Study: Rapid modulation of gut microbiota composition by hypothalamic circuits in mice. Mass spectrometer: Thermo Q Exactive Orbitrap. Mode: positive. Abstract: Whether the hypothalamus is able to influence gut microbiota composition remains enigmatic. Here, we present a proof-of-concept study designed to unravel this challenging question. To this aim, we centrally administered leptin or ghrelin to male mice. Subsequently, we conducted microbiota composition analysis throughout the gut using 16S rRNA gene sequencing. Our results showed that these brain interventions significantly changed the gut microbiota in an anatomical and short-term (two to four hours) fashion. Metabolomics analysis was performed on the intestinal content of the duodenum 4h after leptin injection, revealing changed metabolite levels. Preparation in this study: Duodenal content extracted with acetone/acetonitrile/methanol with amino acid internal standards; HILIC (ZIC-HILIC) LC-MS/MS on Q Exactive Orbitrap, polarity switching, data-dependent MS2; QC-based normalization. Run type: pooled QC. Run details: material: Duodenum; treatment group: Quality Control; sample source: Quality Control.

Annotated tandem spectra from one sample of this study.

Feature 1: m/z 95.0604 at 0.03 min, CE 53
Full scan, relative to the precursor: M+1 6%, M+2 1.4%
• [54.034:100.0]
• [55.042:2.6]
Ion formula C5H7N2+; adduct and structure open.
Assigned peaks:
  54.034 C3H4N+

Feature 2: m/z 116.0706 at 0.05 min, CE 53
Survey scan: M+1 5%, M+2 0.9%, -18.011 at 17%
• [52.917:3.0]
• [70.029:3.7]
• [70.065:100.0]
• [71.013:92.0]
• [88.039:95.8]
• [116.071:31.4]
C5H10NO2+; most likely C5H9NO2 as [M+H]+. No structure assigned.
Assigned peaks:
  116.071 C5H10NO2+ (precursor)
  88.039 C3H6NO2+
  71.013 C3H3O2+
  70.065 C4H8N+

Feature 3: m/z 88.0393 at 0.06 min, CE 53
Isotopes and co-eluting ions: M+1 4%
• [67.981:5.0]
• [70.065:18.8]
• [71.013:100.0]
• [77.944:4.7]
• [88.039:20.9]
Ion formula C3H6NO2+; adduct and structure open.
Assigned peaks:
  88.039 C3H6NO2+ (precursor)
  71.013 C3H3O2+

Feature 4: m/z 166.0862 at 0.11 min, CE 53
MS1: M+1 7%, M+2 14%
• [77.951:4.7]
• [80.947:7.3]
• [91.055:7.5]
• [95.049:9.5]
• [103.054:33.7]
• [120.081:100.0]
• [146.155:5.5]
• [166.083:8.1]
C9H11NO2, seen as [M+H]+; assigned to Phenylalanine, NC(Cc1ccccc1)C(=O)O. Class: Carboxylic acids and derivatives.
Assigned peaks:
  120.081 C8H10N+ phenylalanine immonium
  103.054 C8H7+
  95.049 C6H7O+
  91.055 C7H7+ benzyl/tropylium
Chance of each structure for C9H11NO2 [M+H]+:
  Phenylalanine, NC(Cc1ccccc1)C(=O)O: 94%
  none of these: 6%

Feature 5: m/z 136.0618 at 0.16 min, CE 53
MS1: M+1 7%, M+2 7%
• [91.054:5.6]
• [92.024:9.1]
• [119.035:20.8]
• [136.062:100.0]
Ion formula C5H6N5+; adduct and structure open.
Assigned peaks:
  136.062 C5H6N5+ (precursor)
  119.035 C5H3N4+
  92.024 C4H2N3+

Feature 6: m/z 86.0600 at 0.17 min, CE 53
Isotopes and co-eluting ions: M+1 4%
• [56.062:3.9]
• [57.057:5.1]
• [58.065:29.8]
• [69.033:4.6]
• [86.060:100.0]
Ion formula C4H8NO+; adduct and structure open.
Assigned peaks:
  86.060 C4H8NO+ (precursor)
  69.033 C4H5O+
  58.065 C3H8N+

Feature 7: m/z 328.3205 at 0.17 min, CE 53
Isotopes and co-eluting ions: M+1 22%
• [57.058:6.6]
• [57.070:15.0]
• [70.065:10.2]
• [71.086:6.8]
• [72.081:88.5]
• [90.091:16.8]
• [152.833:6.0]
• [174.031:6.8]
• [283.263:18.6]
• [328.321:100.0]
C20H42NO2+; most likely C20H41NO2 as [M+H]+. No structure assigned.
Assigned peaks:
  328.321 C20H42NO2+ (precursor)
  283.263 C18H35O2+
  90.091 C4H12NO+
  72.081 C4H10N+
  71.086 C5H11+
  70.065 C4H8N+
  57.070 C4H9+
Chance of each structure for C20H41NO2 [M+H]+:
  2-(dimethylamino)ethyl hexadecanoate, CCCCCCCCCCCCCCCC(=O)OCCN(C)C: 16%
  1-(dimethylamino)ethyl hexadecanoate, CCCCCCCCCCCCCCCC(=O)OC(C)N(C)C: 9%
  none of these: 75%

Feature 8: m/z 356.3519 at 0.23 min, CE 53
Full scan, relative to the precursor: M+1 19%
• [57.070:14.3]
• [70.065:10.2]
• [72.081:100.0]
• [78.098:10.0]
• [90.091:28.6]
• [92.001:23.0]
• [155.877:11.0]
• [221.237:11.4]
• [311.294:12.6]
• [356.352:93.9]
C22H46NO2+; most likely C22H45NO2 as [M+H]+. No structure assigned.
Assigned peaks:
  356.352 C22H46NO2+ (precursor)
  90.091 C4H12NO+
  72.081 C4H10N+
  70.065 C4H8N+
  57.070 C4H9+
Chance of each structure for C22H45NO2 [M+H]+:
  2-(dimethylamino)ethyl octadecanoate, CCCCCCCCCCCCCCCCCC(=O)OCCN(C)C: 28%
  1-(dimethylamino)ethyl octadecanoate, CCCCCCCCCCCCCCCCCC(=O)OC(C)N(C)C: 4%
  none of these: 68%

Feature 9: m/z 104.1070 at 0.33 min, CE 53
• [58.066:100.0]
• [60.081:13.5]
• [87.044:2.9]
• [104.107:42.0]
Ion formula C5H14NO+; adduct and structure open. Class: Organonitrogen compounds.
Assigned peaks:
  104.107 C5H14NO+ (precursor)
  60.081 C3H10N+
  58.066 C3H8N+

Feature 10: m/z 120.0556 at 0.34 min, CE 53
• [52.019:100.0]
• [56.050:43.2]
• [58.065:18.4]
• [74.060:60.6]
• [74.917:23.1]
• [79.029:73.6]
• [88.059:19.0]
Ion formula C6H6N3+; adduct and structure open.
Assigned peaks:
  79.029 C4H3N2+
  52.019 C3H2N+

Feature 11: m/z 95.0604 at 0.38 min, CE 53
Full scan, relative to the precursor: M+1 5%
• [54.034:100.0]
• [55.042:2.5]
Ion formula C5H7N2+; adduct and structure open.
Assigned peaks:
  54.034 C3H4N+

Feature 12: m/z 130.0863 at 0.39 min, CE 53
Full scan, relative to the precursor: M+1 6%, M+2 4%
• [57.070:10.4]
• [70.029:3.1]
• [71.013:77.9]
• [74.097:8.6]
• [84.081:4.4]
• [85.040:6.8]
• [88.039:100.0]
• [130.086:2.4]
C6H12NO2+; most likely C6H11NO2 as [M+H]+. No structure assigned.
Assigned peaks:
  130.086 C6H12NO2+ (precursor)
  88.039 C3H6NO2+
  84.081 C5H10N+
  74.097 C4H12N+
  71.013 C3H3O2+
  57.070 C4H9+
Chance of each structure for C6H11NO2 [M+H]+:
  CC(C)NC(=O)C=CO (in silico): 9%
  3-propoxyprop-2-enamide, CCCOC=CC(N)=O: 3%
  3-hydroxy-N-propylprop-2-enamide, CCCNC(=O)C=CO: 3%
  none of these: 85%

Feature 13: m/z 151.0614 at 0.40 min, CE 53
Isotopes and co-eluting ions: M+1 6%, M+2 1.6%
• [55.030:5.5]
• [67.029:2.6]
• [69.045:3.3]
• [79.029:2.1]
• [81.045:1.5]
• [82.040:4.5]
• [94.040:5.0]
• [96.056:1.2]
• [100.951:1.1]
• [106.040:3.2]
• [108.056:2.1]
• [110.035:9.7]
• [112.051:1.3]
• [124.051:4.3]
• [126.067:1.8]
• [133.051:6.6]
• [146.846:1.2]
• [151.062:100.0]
Ion formula C6H7N4O+; adduct and structure open.
Assigned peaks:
  151.062 C6H7N4O+ (precursor)
  133.051 C6H5N4+
  124.051 C5H6N3O+
  112.051 C4H6N3O+
  110.035 C4H4N3O+
  108.056 C5H6N3+
  106.040 C5H4N3+
  96.056 C4H6N3+
  94.040 C4H4N3+
  82.040 C3H4N3+
  81.045 C4H5N2+
  79.029 C4H3N2+
  69.045 C3H5N2+
  67.029 C3H3N2+
  55.030 C2H3N2+

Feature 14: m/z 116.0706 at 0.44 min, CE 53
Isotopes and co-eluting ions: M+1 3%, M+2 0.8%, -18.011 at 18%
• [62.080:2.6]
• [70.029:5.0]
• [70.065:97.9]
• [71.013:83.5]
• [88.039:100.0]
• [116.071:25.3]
C5H10NO2+; most likely C5H9NO2 as [M+H]+. No structure assigned.
Assigned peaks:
  116.071 C5H10NO2+ (precursor)
  88.039 C3H6NO2+
  71.013 C3H3O2+
  70.065 C4H8N+
  70.029 C3H4NO+

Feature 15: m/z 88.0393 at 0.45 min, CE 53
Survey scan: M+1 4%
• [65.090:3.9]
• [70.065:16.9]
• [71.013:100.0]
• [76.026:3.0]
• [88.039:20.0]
Ion formula C3H6NO2+; adduct and structure open.
Assigned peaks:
  88.039 C3H6NO2+ (precursor)
  71.013 C3H3O2+

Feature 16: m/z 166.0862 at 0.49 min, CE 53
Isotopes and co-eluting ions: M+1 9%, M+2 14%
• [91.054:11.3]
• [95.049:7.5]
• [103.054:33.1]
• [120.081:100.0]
C9H11NO2, seen as [M+H]+; assigned to Phenylalanine, NC(Cc1ccccc1)C(=O)O.
Assigned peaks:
  120.081 C8H10N+ phenylalanine immonium
  103.054 C8H7+
  95.049 C6H7O+
  91.054 C7H7+ benzyl/tropylium
Chance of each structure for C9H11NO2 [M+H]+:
  Phenylalanine, NC(Cc1ccccc1)C(=O)O: 95%
  none of these: 5%

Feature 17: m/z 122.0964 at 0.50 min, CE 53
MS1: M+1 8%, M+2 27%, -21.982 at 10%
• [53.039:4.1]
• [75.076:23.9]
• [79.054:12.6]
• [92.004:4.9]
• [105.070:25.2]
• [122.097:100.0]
Ion formula C8H12N+; adduct and structure open.
Assigned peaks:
  122.097 C8H12N+ (precursor)
  105.070 C8H9+
  79.054 C6H7+
  53.039 C4H5+

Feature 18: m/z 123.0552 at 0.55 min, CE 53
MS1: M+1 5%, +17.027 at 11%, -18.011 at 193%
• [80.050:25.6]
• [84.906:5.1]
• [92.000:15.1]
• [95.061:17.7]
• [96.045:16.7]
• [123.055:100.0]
C6H7N2O+; most likely C6H6N2O as [M+H]+. No structure assigned.
Assigned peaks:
  123.055 C6H7N2O+ (precursor)
  96.045 C5H6NO+
  95.061 C5H7N2+
  80.050 C5H6N+
Chance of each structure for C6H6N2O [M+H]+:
  Nicotinamide, NC(=O)c1cccnc1: 41%
  Isonicotinamide, NC(=O)c1ccncc1: 5%
  none of these: 54%

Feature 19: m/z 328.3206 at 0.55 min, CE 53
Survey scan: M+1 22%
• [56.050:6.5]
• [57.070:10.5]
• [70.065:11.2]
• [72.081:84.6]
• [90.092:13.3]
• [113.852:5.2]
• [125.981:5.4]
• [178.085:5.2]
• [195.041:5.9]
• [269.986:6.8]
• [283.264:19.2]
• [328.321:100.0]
C20H42NO2+; most likely C20H41NO2 as [M+H]+. No structure assigned.
Assigned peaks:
  328.321 C20H42NO2+ (precursor)
  283.264 C18H35O2+
  90.092 C4H12NO+
  72.081 C4H10N+
  70.065 C4H8N+
  57.070 C4H9+
  56.050 C3H6N+
Chance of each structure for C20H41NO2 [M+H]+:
  2-(dimethylamino)ethyl hexadecanoate, CCCCCCCCCCCCCCCC(=O)OCCN(C)C: 16%
  1-(dimethylamino)ethyl hexadecanoate, CCCCCCCCCCCCCCCC(=O)OC(C)N(C)C: 9%
  none of these: 75%

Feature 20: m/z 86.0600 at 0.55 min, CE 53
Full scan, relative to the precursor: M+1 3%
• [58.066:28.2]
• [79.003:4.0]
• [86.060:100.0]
Ion formula C4H8NO+; adduct and structure open.
Assigned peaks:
  86.060 C4H8NO+ (precursor)
  58.066 C3H8N+
